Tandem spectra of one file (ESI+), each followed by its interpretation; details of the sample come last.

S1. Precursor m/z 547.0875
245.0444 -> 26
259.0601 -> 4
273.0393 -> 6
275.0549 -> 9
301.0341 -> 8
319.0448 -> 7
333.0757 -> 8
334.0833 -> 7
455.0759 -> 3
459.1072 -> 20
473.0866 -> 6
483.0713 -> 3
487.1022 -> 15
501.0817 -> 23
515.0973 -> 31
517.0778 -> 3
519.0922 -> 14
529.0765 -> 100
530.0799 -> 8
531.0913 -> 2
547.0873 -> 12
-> Composition C28H19O12+; not identified further. (p = 1.00). tR 36.1 min.
Assigned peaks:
  245.0444 C13H9O5+
  259.0601 C14H11O5+
  273.0393 C14H9O6+
  275.0549 C14H11O6+
  301.0341 C15H9O7+
  319.0448 C15H11O8+
  333.0757 C20H13O5+
  459.1072 C26H19O8+ loss of C2O4
  473.0866 C26H17O9+ loss of C2H2O3
  501.0817 C27H17O10+ loss of CH2O2
  519.0922 C27H19O11+ loss of CO
  529.0765 C28H17O11+ loss of H2O
  547.0873 C28H19O12+ precursor

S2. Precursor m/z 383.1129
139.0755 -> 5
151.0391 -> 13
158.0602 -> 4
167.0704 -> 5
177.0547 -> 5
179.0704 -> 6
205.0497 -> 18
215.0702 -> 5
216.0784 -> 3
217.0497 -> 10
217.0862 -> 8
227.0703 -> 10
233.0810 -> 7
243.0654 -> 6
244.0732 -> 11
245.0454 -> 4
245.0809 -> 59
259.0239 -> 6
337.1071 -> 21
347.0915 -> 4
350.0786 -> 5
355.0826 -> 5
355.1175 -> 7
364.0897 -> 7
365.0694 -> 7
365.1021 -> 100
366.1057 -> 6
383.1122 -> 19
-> Composition C21H19O7+; not identified further. (p = 1.00). tR 35.6 min.
Assigned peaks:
  139.0755 C8H11O2+
  151.0391 C8H7O3+
  167.0704 C9H11O3+
  177.0547 C10H9O3+
  179.0704 C10H11O3+
  205.0497 C11H9O4+ loss of C10H10O3
  215.0702 C13H11O3+ loss of C8H8O4
  217.0497 C12H9O4+ loss of C9H10O3
  217.0862 C13H13O3+ loss of C8H6O4
  227.0703 C14H11O3+ loss of C7H8O4
  233.0810 C13H13O4+ loss of C8H6O3
  243.0654 C14H11O4+ loss of C7H8O3
  244.0732 C14H12O4+•
  245.0454 C13H9O5+ loss of C8H10O2
  245.0809 C14H13O4+ loss of C7H6O3
  259.0239 C13H7O6+ loss of C8H12O
  337.1071 C20H17O5+ loss of CH2O2
  347.0915 C21H15O5+ loss of 2 H2O
  355.0826 C19H15O7+ loss of C2H4
  355.1175 C20H19O6+ loss of CO
  365.1021 C21H17O6+ loss of H2O
  383.1122 C21H19O7+ precursor

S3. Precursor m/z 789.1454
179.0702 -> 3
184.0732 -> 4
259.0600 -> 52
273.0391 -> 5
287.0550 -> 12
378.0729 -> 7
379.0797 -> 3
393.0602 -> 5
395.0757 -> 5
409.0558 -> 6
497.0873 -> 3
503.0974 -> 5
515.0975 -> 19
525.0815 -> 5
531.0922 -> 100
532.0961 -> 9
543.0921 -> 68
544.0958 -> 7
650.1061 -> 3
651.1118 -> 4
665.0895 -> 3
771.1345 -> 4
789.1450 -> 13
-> Unknown. tR 36.1 min.

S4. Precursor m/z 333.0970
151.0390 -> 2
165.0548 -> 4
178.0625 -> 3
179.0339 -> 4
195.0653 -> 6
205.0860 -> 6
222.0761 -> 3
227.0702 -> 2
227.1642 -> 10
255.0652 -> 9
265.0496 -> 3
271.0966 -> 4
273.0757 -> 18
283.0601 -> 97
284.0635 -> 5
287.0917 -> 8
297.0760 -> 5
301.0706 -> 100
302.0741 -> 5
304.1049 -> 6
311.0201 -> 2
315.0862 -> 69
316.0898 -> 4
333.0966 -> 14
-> C17H17O7+; most likely C17H16O7 as [M+H]+. No structure assigned. (p = 0.93). tR 36.1 min.
Assigned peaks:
  165.0548 C9H9O3+ loss of C8H8O4
  195.0653 C10H11O4+ loss of C7H6O3
  205.0860 C12H13O3+ loss of C5H4O4
  255.0652 C15H11O4+ loss of C2H6O3
  271.0966 C16H15O4+ loss of CH2O3
  273.0757 C15H13O5+ loss of C2H4O2
  283.0601 C16H11O5+ loss of CH6O2
  287.0917 C16H15O5+ loss of CH2O2
  297.0760 C17H13O5+ loss of 2 H2O
  301.0706 C16H13O6+ loss of CH4O
  315.0862 C17H15O6+ loss of H2O
  333.0966 C17H17O7+ precursor

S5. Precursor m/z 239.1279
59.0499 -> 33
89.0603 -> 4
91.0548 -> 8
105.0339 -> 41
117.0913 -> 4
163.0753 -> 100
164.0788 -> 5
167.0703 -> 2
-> C13H19O4+; most likely C13H18O4 as [M+H]+. No structure assigned. (p = 0.97). tR 35.9 min.
Assigned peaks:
  59.0499 C3H7O+ loss of C10H12O3
  91.0548 C7H7+ loss of C6H12O4
  105.0339 C7H5O+ loss of C6H14O3
  163.0753 C10H11O2+ loss of C3H8O2

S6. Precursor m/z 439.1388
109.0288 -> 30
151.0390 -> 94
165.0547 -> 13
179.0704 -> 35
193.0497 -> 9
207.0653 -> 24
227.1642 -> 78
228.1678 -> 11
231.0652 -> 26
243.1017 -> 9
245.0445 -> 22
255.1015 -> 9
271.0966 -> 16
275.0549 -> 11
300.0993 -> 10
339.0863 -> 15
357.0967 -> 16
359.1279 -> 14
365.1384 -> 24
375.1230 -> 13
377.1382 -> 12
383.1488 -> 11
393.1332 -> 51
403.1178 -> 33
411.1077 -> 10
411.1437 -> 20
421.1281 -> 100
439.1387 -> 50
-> Composition C24H23O8+; not identified further. (p = 1.00). tR 35.9 min.
Assigned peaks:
  109.0288 C6H5O2+
  151.0390 C8H7O3+
  165.0547 C9H9O3+
  179.0704 C10H11O3+
  193.0497 C10H9O4+
  207.0653 C11H11O4+
  231.0652 C13H11O4+
  243.1017 C15H15O3+ loss of C9H8O5
  245.0445 C13H9O5+ loss of C11H14O3
  255.1015 C16H15O3+ loss of C8H8O5
  271.0966 C16H15O4+ loss of C8H8O4
  275.0549 C14H11O6+ loss of C10H12O2
  300.0993 C17H16O5+•
  339.0863 C19H15O6+ loss of C5H8O2
  357.0967 C19H17O7+ loss of C5H6O
  359.1279 C23H19O4+ loss of CH4O4
  365.1384 C22H21O5+ loss of C2H2O3
  375.1230 C23H19O5+ loss of CH2O2 + H2O
  377.1382 C23H21O5+ loss of CH2O3
  383.1488 C22H23O6+ loss of C2O2
  393.1332 C23H21O6+ loss of CH2O2
  403.1178 C24H19O6+ loss of 2 H2O
  411.1077 C22H19O8+ loss of C2H4
  411.1437 C23H23O7+ loss of CO
  421.1281 C24H21O7+ loss of H2O
  439.1387 C24H23O8+ precursor

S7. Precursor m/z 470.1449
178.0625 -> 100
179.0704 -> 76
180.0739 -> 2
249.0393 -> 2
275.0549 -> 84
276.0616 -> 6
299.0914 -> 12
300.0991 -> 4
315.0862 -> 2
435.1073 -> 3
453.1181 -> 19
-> C24H24NO9+; most likely C24H20O9 as [M+NH4]+. No structure assigned. (p = 0.94). tR 36.0 min.
Assigned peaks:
  178.0625 C10H10O3+•
  179.0704 C10H11O3+
  275.0549 C14H11O6+ loss of C10H13NO3
  299.0914 C17H15O5+ loss of C7H9NO4
  453.1181 C24H21O9+ loss of NH3

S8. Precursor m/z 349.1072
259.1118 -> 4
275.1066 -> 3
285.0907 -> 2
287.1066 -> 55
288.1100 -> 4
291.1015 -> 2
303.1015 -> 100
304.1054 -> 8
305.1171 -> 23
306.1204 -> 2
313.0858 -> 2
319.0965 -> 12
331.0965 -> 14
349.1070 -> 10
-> Composition C21H17O5+; not identified further. (p = 0.99). tR 36.1 min.
Assigned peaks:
  259.1118 C19H15O+ loss of C2H2O4
  287.1066 C20H15O2+ loss of CH2O3
  303.1015 C20H15O3+ loss of CH2O2
  305.1171 C20H17O3+ loss of CO2
  319.0965 C20H15O4+ loss of CH2O
  331.0965 C21H15O4+ loss of H2O
  349.1070 C21H17O5+ precursor

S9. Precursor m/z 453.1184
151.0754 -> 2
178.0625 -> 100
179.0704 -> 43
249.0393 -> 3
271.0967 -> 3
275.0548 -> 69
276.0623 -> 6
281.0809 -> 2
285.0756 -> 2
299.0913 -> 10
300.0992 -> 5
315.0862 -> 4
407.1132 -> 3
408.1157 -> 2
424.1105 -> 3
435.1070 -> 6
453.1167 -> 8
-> Composition C24H21O9+; not identified further. (p = 0.98). tR 35.8 min.
Assigned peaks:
  178.0625 C10H10O3+•
  179.0704 C10H11O3+
  275.0548 C14H11O6+ loss of C10H10O3
  299.0913 C17H15O5+ loss of C7H6O4
  315.0862 C17H15O6+ loss of C7H6O3
  435.1070 C24H19O8+ loss of H2O
  453.1167 C24H21O9+ precursor

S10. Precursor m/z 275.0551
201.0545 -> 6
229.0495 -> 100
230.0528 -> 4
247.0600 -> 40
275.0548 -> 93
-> Composition C14H11O6+; not identified further. (p = 1.00). tR 35.9 min.
Assigned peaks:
  201.0545 C12H9O3+ loss of C2H2O3
  229.0495 C13H9O4+ loss of CH2O2
  247.0600 C13H11O5+ loss of CO
  275.0548 C14H11O6+ precursor

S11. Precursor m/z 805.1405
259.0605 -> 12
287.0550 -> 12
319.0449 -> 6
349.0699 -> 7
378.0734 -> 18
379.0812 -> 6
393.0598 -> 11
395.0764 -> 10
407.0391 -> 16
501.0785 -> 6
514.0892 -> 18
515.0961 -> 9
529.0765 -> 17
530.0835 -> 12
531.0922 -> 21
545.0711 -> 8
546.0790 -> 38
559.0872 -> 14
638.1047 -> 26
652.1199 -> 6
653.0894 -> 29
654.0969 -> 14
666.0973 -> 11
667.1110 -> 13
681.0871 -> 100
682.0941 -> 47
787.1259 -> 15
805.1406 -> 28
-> Not annotated. tR 36.0 min.

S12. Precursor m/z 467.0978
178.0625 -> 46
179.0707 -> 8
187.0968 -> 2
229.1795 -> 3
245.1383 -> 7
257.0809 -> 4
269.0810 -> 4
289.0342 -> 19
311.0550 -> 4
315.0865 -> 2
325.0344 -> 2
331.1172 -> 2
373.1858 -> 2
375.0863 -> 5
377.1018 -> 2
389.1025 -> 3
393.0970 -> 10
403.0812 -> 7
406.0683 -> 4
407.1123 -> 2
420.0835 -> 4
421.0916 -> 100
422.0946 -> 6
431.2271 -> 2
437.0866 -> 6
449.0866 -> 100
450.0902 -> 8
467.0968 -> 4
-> C24H19O10+; most likely C24H18O10 as [M+H]+. No structure assigned. (p = 0.97). tR 35.8 min.
Assigned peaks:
  178.0625 C10H10O3+•
  179.0707 C10H11O3+
  289.0342 C14H9O7+ loss of C10H10O3
  375.0863 C22H15O6+ loss of C2H4O4
  393.0970 C22H17O7+ loss of C2H2O3
  403.0812 C23H15O7+ loss of CH2O2 + H2O
  421.0916 C23H17O8+ loss of CH2O2
  437.0866 C23H17O9+ loss of CH2O
  449.0866 C24H17O9+ loss of H2O
  467.0968 C24H19O10+ precursor

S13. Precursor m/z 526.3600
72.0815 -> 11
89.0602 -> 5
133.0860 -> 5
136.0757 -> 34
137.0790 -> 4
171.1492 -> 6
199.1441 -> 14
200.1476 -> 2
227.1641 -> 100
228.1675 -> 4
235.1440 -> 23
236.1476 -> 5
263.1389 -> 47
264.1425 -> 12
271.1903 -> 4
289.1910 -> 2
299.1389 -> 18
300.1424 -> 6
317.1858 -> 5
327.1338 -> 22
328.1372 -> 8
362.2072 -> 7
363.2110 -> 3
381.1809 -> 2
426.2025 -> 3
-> No annotation. tR 36.1 min.

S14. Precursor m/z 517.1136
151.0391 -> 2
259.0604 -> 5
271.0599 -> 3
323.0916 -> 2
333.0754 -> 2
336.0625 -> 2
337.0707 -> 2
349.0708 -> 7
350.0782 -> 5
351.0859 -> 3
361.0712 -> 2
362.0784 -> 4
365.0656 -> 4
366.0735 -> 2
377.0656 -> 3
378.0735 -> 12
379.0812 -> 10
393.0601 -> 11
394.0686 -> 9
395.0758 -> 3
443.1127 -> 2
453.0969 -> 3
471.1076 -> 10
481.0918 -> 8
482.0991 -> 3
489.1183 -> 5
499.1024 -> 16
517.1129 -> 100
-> C28H21O10+; most likely C28H20O10 as [M+H]+. No structure assigned. (p = 0.95). tR 35.7 min.
Assigned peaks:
  151.0391 C8H7O3+
  259.0604 C14H11O5+
  271.0599 C15H11O5+
  323.0916 C19H15O5+ loss of C9H6O5
  333.0754 C20H13O5+ loss of C8H8O5
  336.0625 C19H12O6+•
  337.0707 C19H13O6+ loss of C9H8O4
  349.0708 C20H13O6+ loss of C8H8O4
  350.0782 C20H14O6+•
  351.0859 C20H15O6+ loss of C8H6O4
  361.0712 C21H13O6+ loss of C7H8O4
  362.0784 C21H14O6+•
  365.0656 C20H13O7+ loss of C8H8O3
  366.0735 C20H14O7+•
  377.0656 C21H13O7+ loss of C7H8O3
  378.0735 C21H14O7+•
  379.0812 C21H15O7+ loss of C7H6O3
  393.0601 C21H13O8+ loss of C7H8O2
  394.0686 C21H14O8+•
  395.0758 C21H15O8+ loss of C7H6O2
  443.1127 C26H19O7+ loss of C2H2O3
  453.0969 C27H17O7+ loss of CH2O2 + H2O
  471.1076 C27H19O8+ loss of CH2O2
  481.0918 C28H17O8+ loss of 2 H2O
  482.0991 C28H18O8+•
  489.1183 C27H21O9+ loss of CO
  499.1024 C28H19O9+ loss of H2O
  517.1129 C28H21O10+ precursor

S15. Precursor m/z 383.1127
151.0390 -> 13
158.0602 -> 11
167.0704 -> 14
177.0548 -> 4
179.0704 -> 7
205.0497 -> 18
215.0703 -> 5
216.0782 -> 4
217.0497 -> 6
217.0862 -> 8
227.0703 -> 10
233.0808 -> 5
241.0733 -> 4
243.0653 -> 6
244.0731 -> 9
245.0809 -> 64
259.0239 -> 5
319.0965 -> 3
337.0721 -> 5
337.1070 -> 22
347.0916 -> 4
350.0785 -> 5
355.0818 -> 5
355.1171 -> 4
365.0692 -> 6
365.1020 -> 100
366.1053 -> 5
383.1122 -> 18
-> Composition C21H19O7+; not identified further. (p = 1.00). tR 35.9 min.
Assigned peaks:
  151.0390 C8H7O3+
  167.0704 C9H11O3+
  179.0704 C10H11O3+
  205.0497 C11H9O4+ loss of C10H10O3
  215.0703 C13H11O3+ loss of C8H8O4
  217.0497 C12H9O4+ loss of C9H10O3
  217.0862 C13H13O3+ loss of C8H6O4
  227.0703 C14H11O3+ loss of C7H8O4
  233.0808 C13H13O4+ loss of C8H6O3
  243.0653 C14H11O4+ loss of C7H8O3
  245.0809 C14H13O4+ loss of C7H6O3
  259.0239 C13H7O6+ loss of C8H12O
  337.0721 C19H13O6+ loss of C2H6O
  337.1070 C20H17O5+ loss of CH2O2
  347.0916 C21H15O5+ loss of 2 H2O
  355.0818 C19H15O7+ loss of C2H4
  355.1171 C20H19O6+ loss of CO
  365.1020 C21H17O6+ loss of H2O
  383.1122 C21H19O7+ precursor

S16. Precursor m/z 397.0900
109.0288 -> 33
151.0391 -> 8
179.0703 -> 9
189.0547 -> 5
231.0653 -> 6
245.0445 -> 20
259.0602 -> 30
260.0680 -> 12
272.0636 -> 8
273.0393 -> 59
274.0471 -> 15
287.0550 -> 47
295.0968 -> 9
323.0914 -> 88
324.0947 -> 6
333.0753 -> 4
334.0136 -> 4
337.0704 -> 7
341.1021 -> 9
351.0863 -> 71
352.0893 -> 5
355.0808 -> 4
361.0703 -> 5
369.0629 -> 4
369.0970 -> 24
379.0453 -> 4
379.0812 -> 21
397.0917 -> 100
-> C21H17O8+; most likely C21H16O8 as [M+H]+. No structure assigned. (p = 0.94). tR 36.1 min.
Ranked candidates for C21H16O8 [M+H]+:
  CC1=CC(=O)C2(O)C(=O)C3=C(O)C(=O)C4=C(Oc5cc(C)cc(O)c5O4)C3(C)C12 0.26
  CC1=CC(=O)C2(O)C(=O)C3=C(O)C(=O)C4=C(Oc5c(O)cc(C)cc5O4)C3(C)C12 0.17
  none of these 0.57
Assigned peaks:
  109.0288 C6H5O2+
  151.0391 C8H7O3+
  179.0703 C10H11O3+
  189.0547 C11H9O3+
  231.0653 C13H11O4+ loss of C8H6O4
  245.0445 C13H9O5+ loss of C8H8O3
  259.0602 C14H11O5+ loss of C7H6O3
  260.0680 C14H12O5+•
  273.0393 C14H9O6+ loss of C7H8O2
  274.0471 C14H10O6+•
  287.0550 C15H11O6+ loss of C6H6O2
  295.0968 C18H15O4+ loss of C3H2O4
  323.0914 C19H15O5+ loss of C2H2O3
  333.0753 C20H13O5+ loss of CH2O2 + H2O
  337.0704 C19H13O6+ loss of C2H4O2
  341.1021 C19H17O6+ loss of C2O2
  351.0863 C20H15O6+ loss of CH2O2
  355.0808 C19H15O7+ loss of C2H2O
  361.0703 C21H13O6+ loss of 2 H2O
  369.0629 C19H13O8+ loss of C2H4
  369.0970 C20H17O7+ loss of CO
  379.0812 C21H15O7+ loss of H2O
  397.0917 C21H17O8+ precursor

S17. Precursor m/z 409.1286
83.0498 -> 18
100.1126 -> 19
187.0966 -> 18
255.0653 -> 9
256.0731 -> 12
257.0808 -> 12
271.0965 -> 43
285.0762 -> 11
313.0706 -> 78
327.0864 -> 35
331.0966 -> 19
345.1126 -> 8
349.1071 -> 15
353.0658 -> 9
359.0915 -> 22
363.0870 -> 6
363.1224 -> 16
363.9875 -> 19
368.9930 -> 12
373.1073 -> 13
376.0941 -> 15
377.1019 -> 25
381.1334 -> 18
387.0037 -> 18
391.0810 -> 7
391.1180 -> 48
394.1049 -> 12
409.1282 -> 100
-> Composition C23H21O7+; not identified further. (p = 0.99). tR 35.7 min.
Assigned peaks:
  83.0498 C5H7O+
  255.0653 C15H11O4+ loss of C8H10O3
  256.0731 C15H12O4+•
  257.0808 C15H13O4+ loss of C8H8O3
  271.0965 C16H15O4+ loss of C7H6O3
  285.0762 C16H13O5+ loss of C7H8O2
  313.0706 C17H13O6+ loss of C6H8O
  327.0864 C18H15O6+ loss of C5H6O
  331.0966 C21H15O4+ loss of C2H6O3
  345.1126 C22H17O4+ loss of CH2O2 + H2O
  349.1071 C21H17O5+ loss of C2H4O2
  353.0658 C19H13O7+ loss of C4H8
  359.0915 C22H15O5+ loss of CH6O2
  363.0870 C21H15O6+ loss of C2H6O
  363.1224 C22H19O5+ loss of CH2O2
  373.1073 C23H17O5+ loss of 2 H2O
  376.0941 C22H16O6+•
  377.1019 C22H17O6+ loss of CH4O
  381.1334 C22H21O6+ loss of CO
  391.1180 C23H19O6+ loss of H2O
  394.1049 C22H18O7+•
  409.1282 C23H21O7+ precursor

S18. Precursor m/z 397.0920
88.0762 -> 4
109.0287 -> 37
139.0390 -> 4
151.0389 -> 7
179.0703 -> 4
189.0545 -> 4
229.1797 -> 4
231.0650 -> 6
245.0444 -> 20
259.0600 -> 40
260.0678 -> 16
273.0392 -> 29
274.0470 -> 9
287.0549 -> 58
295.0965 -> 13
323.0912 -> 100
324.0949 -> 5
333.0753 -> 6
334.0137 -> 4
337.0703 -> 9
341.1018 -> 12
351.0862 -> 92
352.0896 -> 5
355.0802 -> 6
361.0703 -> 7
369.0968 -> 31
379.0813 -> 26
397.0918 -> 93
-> C21H17O8+; most likely C21H16O8 as [M+H]+. No structure assigned. (p = 0.95). tR 35.8 min.
Ranked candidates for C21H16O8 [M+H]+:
  CC1=CC(=O)C2(O)C(=O)C3=C(O)C(=O)C4=C(Oc5cc(C)cc(O)c5O4)C3(C)C12 0.26
  CC1=CC(=O)C2(O)C(=O)C3=C(O)C(=O)C4=C(Oc5c(O)cc(C)cc5O4)C3(C)C12 0.17
  none of these 0.57
Assigned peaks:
  109.0287 C6H5O2+
  151.0389 C8H7O3+
  179.0703 C10H11O3+
  189.0545 C11H9O3+
  231.0650 C13H11O4+ loss of C8H6O4
  245.0444 C13H9O5+ loss of C8H8O3
  259.0600 C14H11O5+ loss of C7H6O3
  260.0678 C14H12O5+•
  273.0392 C14H9O6+ loss of C7H8O2
  287.0549 C15H11O6+ loss of C6H6O2
  295.0965 C18H15O4+ loss of C3H2O4
  323.0912 C19H15O5+ loss of C2H2O3
  333.0753 C20H13O5+ loss of CH2O2 + H2O
  337.0703 C19H13O6+ loss of C2H4O2
  341.1018 C19H17O6+ loss of C2O2
  351.0862 C20H15O6+ loss of CH2O2
  361.0703 C21H13O6+ loss of 2 H2O
  369.0968 C20H17O7+ loss of CO
  379.0813 C21H15O7+ loss of H2O
  397.0918 C21H17O8+ precursor

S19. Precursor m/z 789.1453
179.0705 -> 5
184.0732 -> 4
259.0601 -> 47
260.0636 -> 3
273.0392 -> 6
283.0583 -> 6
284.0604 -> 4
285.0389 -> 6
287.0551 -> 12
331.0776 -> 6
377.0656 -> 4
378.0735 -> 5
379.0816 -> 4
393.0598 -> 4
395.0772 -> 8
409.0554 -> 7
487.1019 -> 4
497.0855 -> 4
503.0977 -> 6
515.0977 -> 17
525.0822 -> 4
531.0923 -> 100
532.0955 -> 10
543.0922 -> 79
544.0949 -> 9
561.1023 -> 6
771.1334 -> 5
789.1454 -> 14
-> Unassigned. tR 35.8 min.

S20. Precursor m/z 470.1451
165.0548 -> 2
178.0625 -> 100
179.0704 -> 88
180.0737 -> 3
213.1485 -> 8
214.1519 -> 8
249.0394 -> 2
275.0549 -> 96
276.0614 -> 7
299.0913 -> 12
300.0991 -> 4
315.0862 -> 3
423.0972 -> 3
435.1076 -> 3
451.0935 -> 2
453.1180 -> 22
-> C24H24NO9+; most likely C24H20O9 as [M+NH4]+. No structure assigned. (p = 0.94). tR 35.7 min.
Assigned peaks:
  178.0625 C10H10O3+•
  179.0704 C10H11O3+
  275.0549 C14H11O6+ loss of C10H13NO3
  299.0913 C17H15O5+ loss of C7H9NO4
  453.1180 C24H21O9+ loss of NH3

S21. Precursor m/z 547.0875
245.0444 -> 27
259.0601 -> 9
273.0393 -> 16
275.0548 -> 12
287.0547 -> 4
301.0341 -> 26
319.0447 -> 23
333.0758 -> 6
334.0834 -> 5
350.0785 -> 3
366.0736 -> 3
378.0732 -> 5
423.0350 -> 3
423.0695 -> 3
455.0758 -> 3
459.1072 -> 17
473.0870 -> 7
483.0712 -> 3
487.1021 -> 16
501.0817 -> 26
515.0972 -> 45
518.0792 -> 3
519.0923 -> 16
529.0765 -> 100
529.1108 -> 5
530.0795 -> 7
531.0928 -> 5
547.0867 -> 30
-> Composition C28H19O12+; not identified further. (p = 1.00). tR 35.8 min.
Assigned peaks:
  245.0444 C13H9O5+
  259.0601 C14H11O5+
  273.0393 C14H9O6+
  275.0548 C14H11O6+
  287.0547 C15H11O6+
  301.0341 C15H9O7+
  319.0447 C15H11O8+
  333.0758 C20H13O5+
  459.1072 C26H19O8+ loss of C2O4
  473.0870 C26H17O9+ loss of C2H2O3
  501.0817 C27H17O10+ loss of CH2O2
  519.0923 C27H19O11+ loss of CO
  529.0765 C28H17O11+ loss of H2O
  547.0867 C28H19O12+ precursor

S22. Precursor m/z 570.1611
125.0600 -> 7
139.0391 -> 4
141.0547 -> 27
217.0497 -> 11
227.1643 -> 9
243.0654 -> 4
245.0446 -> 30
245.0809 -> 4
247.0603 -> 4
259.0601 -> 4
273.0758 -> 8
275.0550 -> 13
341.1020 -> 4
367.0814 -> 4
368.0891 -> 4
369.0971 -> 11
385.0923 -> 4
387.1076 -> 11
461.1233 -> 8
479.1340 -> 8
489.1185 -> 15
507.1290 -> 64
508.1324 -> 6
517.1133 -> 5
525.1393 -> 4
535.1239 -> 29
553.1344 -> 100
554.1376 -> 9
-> Composition C28H28NO12+; not identified further. (p = 0.99). tR 35.7 min.
Assigned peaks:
  125.0600 C7H9O2+
  141.0547 C7H9O3+
  217.0497 C12H9O4+
  245.0446 C13H9O5+
  273.0758 C15H13O5+
  275.0550 C14H11O6+
  369.0971 C20H17O7+
  387.1076 C20H19O8+ loss of C8H9NO4
  461.1233 C26H21O8+ loss of C2H7NO4
  479.1340 C26H23O9+ loss of C2H5NO3
  489.1185 C27H21O9+ loss of CH7NO3
  507.1290 C27H23O10+ loss of CH5NO2
  517.1133 C28H21O10+ loss of 2 H2O + NH3
  525.1393 C27H25O11+ loss of CH3NO
  535.1239 C28H23O11+ loss of H2O + NH3
  553.1344 C28H25O12+ loss of NH3

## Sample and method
Sample origin: Aspergillus nidulans
MS platform: Q Exactive
Preparation in this study: Organic solvent extracts of fungal cultures analysed by LC-MS/MS on a Q Exactive.
This injection: strain: FGSC A4; genotype: rpdA knockdown; extract: organic solvent extract
Title: Effect of HDAC inhibition on metabolome of Aspergillus nidulans and discovery of many aspercryptins
Repository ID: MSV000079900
